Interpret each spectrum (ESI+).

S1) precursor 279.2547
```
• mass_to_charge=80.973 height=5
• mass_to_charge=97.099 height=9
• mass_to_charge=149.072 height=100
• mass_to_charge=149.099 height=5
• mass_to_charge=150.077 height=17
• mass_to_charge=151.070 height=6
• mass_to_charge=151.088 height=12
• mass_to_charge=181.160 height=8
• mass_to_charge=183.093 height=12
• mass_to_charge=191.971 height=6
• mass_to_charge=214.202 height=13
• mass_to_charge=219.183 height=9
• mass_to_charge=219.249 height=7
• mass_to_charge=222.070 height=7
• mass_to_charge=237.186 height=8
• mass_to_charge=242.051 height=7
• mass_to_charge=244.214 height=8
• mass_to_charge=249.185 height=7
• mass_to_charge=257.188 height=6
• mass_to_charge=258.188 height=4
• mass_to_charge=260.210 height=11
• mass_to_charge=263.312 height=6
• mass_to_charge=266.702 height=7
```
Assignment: Unassigned. Retention 290 s.

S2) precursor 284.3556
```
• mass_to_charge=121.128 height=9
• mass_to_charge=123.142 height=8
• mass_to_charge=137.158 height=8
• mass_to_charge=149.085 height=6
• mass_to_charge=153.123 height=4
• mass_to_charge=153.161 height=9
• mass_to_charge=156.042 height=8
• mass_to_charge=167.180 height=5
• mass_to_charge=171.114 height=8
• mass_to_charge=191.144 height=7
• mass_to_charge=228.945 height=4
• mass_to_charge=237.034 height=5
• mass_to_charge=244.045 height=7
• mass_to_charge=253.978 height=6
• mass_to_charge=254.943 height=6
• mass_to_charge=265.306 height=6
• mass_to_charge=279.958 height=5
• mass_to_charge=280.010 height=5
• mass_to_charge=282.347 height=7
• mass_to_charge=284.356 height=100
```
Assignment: Not annotated. Retention 401 s.

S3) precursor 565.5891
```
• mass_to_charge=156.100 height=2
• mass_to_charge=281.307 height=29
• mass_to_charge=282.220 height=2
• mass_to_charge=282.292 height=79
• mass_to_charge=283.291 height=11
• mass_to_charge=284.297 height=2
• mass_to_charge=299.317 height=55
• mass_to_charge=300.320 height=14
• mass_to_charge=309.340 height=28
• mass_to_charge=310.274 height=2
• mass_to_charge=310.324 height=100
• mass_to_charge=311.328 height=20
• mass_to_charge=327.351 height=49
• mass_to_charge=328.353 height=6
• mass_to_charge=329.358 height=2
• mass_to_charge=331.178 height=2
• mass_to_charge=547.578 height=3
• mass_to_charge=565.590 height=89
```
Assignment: Unknown. Retention 554 s.

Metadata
Organism or sample type: Citrobacter freundii
Instrument: maXis 4G
Run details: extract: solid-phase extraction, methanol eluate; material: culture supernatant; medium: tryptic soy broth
Title: AMG Bloom Attack
MassIVE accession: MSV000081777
